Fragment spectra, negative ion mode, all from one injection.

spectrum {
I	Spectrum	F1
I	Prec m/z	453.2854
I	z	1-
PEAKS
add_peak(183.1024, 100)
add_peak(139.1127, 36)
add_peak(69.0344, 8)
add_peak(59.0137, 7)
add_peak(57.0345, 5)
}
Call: Ion formula probably C25H41O7-. Collision energy 27.5.
Peaks:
  57.0345: C3H5O-
  59.0137: C2H3O2-
  69.0344: C4H5O-
  139.1127: C9H15O-
  183.1024: C10H15O3-

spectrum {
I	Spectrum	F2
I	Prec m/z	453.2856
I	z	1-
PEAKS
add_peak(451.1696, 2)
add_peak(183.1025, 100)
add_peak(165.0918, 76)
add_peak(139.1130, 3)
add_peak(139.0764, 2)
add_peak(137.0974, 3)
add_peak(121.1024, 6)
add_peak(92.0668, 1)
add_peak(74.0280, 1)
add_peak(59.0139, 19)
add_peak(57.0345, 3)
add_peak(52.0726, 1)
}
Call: Ion formula probably C25H41O7-. Collision energy 27.5.
Peaks:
  59.0139: C2H3O2-
  121.1024: C9H13-
  165.0918: C10H13O2-
  183.1025: C10H15O3-

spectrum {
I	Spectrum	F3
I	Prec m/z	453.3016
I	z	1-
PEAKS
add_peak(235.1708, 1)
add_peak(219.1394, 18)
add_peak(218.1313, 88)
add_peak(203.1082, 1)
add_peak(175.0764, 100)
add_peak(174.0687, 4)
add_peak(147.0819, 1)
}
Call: Ion formula probably C29H41O4-. Collision energy 27.5.
Peaks:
  175.0764: C11H11O2-
  218.1313: C14H18O2-•
  219.1394: C14H19O2-

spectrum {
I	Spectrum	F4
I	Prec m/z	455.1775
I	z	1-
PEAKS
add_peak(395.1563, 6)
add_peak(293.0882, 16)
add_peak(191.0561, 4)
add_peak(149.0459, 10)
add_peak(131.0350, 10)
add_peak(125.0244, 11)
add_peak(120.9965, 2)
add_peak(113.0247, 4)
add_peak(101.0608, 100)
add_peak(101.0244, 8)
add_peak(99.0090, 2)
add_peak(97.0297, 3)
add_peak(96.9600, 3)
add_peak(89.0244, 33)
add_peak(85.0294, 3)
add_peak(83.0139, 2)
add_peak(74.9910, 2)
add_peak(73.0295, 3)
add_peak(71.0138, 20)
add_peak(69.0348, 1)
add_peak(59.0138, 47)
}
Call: Ion C18H31O13-, likely [M+CH3COO]- of C16H28O11; structure open. Collision energy 27.5.
Peaks:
  59.0138: C2H3O2-
  71.0138: C3H3O2-
  89.0244: C3H5O3-
  101.0244: C4H5O3-
  101.0608: C5H9O2-
  113.0247: C5H5O3-
  125.0244: C6H5O3-
  131.0350: C5H7O4-
  149.0459: C5H9O5-
  293.0882: C11H17O9-
  395.1563: C16H27O11- (C2H4O2 lost)

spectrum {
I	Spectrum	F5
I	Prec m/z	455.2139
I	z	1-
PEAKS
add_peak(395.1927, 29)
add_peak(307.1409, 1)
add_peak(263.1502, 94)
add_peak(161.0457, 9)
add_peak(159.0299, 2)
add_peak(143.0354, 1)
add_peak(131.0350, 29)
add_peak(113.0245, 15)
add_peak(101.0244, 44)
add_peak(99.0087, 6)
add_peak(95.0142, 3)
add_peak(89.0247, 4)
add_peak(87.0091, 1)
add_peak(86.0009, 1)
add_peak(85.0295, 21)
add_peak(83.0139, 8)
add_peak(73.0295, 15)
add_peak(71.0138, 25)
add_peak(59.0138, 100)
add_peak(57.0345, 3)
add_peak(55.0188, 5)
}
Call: Ion C19H35O12-, likely [M+CH3COO]- of C17H32O10; structure open. Collision energy 27.5.
Peaks:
  55.0188: C3H3O-
  59.0138: C2H3O2-
  71.0138: C3H3O2-
  73.0295: C3H5O2-
  83.0139: C4H3O2-
  85.0295: C4H5O2-
  89.0247: C3H5O3-
  99.0087: C4H3O3-
  101.0244: C4H5O3-
  113.0245: C5H5O3-
  131.0350: C5H7O4-
  161.0457: C6H9O5-
  263.1502: C12H23O6-
  395.1927: C17H31O10- (C2H4O2 lost)

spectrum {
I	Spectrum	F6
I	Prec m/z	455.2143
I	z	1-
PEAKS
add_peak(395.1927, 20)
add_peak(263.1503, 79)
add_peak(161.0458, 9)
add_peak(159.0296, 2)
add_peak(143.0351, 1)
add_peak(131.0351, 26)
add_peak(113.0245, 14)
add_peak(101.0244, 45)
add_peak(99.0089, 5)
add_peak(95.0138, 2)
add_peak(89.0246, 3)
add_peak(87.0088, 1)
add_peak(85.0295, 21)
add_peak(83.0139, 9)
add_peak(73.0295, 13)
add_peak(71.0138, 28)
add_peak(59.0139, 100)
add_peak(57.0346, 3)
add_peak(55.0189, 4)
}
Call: Ion C19H35O12-, likely [M+CH3COO]- of C17H32O10; structure open. Collision energy 27.5.
Peaks:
  59.0139: C2H3O2-
  71.0138: C3H3O2-
  73.0295: C3H5O2-
  83.0139: C4H3O2-
  85.0295: C4H5O2-
  99.0089: C4H3O3-
  101.0244: C4H5O3-
  113.0245: C5H5O3-
  131.0351: C5H7O4-
  161.0458: C6H9O5-
  263.1503: C12H23O6-
  395.1927: C17H31O10- (C2H4O2 lost)

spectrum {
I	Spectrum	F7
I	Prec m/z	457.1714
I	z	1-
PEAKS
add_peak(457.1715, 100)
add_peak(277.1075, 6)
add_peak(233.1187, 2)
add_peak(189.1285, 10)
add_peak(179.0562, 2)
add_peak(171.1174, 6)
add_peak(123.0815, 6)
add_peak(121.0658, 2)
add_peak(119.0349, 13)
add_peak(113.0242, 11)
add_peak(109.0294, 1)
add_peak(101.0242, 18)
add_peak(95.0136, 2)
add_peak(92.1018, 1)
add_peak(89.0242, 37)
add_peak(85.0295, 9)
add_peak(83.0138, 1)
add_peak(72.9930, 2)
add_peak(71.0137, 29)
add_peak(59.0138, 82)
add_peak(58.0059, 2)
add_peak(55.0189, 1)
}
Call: Ion C21H29O11-, likely [M-H]- of C21H30O11; structure open. Collision energy 27.5.
Peaks:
  59.0138: C2H3O2-
  71.0137: C3H3O2-
  85.0295: C4H5O2-
  89.0242: C3H5O3-
  101.0242: C4H5O3-
  113.0242: C5H5O3-
  119.0349: C4H7O4-
  123.0815: C8H11O-
  171.1174: C13H15-
  189.1285: C13H17O-
  457.1715: C21H29O11- precursor

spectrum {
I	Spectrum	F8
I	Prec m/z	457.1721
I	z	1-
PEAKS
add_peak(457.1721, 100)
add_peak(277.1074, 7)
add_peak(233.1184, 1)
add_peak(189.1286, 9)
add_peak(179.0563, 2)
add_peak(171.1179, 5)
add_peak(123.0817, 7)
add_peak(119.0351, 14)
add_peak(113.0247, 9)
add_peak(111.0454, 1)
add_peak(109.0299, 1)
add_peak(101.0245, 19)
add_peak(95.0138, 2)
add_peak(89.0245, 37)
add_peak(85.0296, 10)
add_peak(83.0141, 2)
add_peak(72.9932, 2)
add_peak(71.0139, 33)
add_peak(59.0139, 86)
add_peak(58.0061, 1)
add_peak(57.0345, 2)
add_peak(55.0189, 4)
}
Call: Ion C21H29O11-, likely [M-H]- of C21H30O11; structure open. Collision energy 27.5.
Peaks:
  55.0189: C3H3O-
  59.0139: C2H3O2-
  71.0139: C3H3O2-
  85.0296: C4H5O2-
  89.0245: C3H5O3-
  101.0245: C4H5O3-
  113.0247: C5H5O3-
  119.0351: C4H7O4-
  123.0817: C8H11O-
  171.1179: C13H15-
  189.1286: C13H17O-
  457.1721: C21H29O11- precursor

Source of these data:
Source given for the study: Illicium henryi
Instrument: Q Exactive
Study: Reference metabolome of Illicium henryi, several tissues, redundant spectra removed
